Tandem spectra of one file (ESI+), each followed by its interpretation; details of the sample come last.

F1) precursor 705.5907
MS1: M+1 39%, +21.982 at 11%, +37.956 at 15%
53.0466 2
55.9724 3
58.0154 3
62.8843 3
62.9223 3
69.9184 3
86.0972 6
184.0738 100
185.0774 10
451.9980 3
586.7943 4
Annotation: Lipid: SM 34:0;O2 (C39H81N2O6P, [M+H]+). RT = 1969 s Collision energy 30.

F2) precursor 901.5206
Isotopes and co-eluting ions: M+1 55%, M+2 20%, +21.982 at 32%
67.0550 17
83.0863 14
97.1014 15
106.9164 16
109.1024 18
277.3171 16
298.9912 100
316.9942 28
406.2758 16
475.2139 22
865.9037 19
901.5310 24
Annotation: [M+K]+ of PI 36:2, C45H83O13P. This ion alone may not settle the call. RT = 1972 s Collision energy 30.

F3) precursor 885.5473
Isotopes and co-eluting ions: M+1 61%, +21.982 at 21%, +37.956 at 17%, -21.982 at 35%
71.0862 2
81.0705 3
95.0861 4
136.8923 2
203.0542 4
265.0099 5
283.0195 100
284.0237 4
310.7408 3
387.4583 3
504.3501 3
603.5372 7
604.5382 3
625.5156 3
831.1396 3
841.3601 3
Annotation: Assigned ions: 603.5372 C39H71O4+, 283.0195 C6H13NaO9P+, 265.0099 C6H11NaO8P+. C45H83NaO13P+; most likely C45H83O13P as [M+Na]+. No structure assigned. Class: Glycerophospholipids. RT = 1989 s Collision energy 30.

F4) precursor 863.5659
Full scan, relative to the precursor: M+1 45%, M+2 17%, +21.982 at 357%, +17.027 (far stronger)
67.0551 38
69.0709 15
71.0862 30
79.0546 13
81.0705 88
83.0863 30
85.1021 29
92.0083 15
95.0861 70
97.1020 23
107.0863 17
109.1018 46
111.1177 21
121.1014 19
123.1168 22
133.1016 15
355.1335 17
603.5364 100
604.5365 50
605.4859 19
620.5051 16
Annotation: C45H84O13P+; most likely C45H83O13P as [M+H]+. No structure assigned. Class: Glycerophospholipids. RT = 1993 s Collision energy 30.

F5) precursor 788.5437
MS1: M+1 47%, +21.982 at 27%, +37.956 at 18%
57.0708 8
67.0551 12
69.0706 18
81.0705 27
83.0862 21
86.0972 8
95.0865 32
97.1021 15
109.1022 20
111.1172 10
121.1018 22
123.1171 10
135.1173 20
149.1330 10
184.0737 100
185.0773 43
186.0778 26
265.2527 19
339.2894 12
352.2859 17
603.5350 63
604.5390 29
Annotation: Assigned ions: 603.5350 C39H71O4+, 95.0865 C7H11+, 81.0705 C6H9+. phosphatidylserine; PS 36:2; C42H78NO10P; [M+H]+. RT = 2013 s Collision energy 30.

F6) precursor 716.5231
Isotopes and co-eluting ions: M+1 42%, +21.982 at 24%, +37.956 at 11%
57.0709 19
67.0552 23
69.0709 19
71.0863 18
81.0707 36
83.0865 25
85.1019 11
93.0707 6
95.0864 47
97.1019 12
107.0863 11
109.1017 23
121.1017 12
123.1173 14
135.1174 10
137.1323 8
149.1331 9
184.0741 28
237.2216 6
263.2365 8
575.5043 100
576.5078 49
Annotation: The ion is C39H75NO8P+. Class: Glycerophospholipids. RT = 2017 s Collision energy 30.

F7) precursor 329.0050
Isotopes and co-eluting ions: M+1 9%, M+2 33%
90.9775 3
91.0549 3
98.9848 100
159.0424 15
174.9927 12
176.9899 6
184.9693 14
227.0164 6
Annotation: Not annotated. RT = 2027 s Collision energy 30.

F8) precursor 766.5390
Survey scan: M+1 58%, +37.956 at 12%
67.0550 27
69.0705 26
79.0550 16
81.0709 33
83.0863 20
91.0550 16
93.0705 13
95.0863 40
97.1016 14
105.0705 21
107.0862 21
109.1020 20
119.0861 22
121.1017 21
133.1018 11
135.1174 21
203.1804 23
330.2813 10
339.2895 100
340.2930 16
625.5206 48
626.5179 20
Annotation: Assigned ions: 625.5206 C41H69O4+, 339.2895 C21H39O3+. PE 38:5, C43H76NO8P, [M+H]+; phosphatidylethanolamine by its class-specific fragments. RT = 2029 s Collision energy 30.

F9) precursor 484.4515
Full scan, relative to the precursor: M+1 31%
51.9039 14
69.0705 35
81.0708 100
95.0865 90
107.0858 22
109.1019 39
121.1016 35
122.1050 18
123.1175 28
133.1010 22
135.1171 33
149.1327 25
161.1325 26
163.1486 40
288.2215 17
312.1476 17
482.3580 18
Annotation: The ion is C33H58NO+. Class: Prenol lipids. RT = 2031 s Collision energy 30.

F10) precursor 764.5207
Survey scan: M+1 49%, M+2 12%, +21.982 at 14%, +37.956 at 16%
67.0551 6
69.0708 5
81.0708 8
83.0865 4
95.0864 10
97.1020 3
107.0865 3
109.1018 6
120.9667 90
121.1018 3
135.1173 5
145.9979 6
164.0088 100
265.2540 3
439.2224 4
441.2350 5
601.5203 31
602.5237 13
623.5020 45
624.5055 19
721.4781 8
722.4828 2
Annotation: C41H76NNaO8P+; most likely C41H76NO8P as [M+Na]+. No structure assigned. Class: Glycerophospholipids. RT = 2040 s Collision energy 30.

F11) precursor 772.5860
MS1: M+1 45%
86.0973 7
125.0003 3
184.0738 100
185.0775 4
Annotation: Fragments: 184.0738 C5H15NO4P+, 86.0973 C5H12N+. The ion is C43H83NO8P+. Class: Glycerophospholipids. RT = 2046 s Collision energy 30.

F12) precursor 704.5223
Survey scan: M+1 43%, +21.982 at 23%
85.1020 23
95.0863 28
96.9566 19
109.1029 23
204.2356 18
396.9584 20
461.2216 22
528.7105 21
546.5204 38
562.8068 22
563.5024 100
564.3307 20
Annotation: Fragment formulas: 95.0863 C7H11+, 85.1020 C6H13+. [M+H]+ of PE 33:1, C38H74NO8P (rule-based lipid annotation). RT = 2050 s Collision energy 30.

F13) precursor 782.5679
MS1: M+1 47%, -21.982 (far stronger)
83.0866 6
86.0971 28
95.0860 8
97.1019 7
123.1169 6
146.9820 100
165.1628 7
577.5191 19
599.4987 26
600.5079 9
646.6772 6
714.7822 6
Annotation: [M+Na]+ of PC 34:1, C42H82NO8P. RT = 2058 s Collision energy 30.

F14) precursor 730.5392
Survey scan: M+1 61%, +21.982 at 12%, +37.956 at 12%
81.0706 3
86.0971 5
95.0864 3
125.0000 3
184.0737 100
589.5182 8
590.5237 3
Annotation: The ion is C40H77NO8P+. Class: Glycerophospholipids. RT = 2058 s Collision energy 30.

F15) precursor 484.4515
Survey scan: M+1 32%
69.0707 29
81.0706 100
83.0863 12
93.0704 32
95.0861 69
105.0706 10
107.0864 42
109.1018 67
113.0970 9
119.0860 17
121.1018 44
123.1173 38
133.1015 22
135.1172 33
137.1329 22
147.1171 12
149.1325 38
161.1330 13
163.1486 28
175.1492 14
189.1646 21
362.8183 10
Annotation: The ion is C33H58NO+. Class: Prenol lipids. RT = 2069 s Collision energy 30.

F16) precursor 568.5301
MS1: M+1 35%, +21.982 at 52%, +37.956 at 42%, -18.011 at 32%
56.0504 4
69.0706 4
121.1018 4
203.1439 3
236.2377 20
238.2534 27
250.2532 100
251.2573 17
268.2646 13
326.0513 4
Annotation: C35H70NO4+; most likely C35H69NO4 as [M+H]+. No structure assigned. Class: Sphingolipids. RT = 2071 s Collision energy 30.

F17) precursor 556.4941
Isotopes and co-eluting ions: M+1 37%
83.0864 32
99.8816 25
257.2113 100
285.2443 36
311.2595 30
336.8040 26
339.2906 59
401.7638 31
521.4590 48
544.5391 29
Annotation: diacylglycerol; DG 30:1; C33H62O5; [M+NH4]+. RT = 2077 s Collision energy 30.

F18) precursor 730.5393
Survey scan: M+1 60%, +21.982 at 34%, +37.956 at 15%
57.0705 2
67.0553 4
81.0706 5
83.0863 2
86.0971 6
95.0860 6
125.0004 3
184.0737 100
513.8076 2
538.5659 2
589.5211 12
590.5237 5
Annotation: The ion is C40H77NO8P+. Class: Glycerophospholipids. RT = 2090 s Collision energy 30.

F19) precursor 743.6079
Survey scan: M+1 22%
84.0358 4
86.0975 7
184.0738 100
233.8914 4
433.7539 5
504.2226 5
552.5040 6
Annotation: Assigned ions: 184.0738 C5H15NO4P+, 86.0975 C5H12N+. SM 37:2;O2, C42H83N2O6P, [M+H]+; sphingomyelin by its class-specific fragments. Only the total of carbons and double bonds is known. RT = 2094 s Collision energy 30.

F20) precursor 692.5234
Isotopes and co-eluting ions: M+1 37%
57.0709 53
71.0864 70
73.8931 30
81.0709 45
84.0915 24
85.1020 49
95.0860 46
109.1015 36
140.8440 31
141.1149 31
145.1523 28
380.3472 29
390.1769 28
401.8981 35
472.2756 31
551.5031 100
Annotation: Main product ions: 95.0860 C7H11+, 85.1020 C6H13+, 71.0864 C5H11+, 57.0709 C4H9+. Lipid: PE 32:0 (C37H74NO8P, [M+H]+). Only the total of carbons and double bonds is known. RT = 2096 s Collision energy 30.

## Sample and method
Study organism: Reticulitermes speratus
MS platform: Q Exactive
Sample: organism: Reticulitermes speratus; sex: female; isolate: SQMC_MT548
Accession: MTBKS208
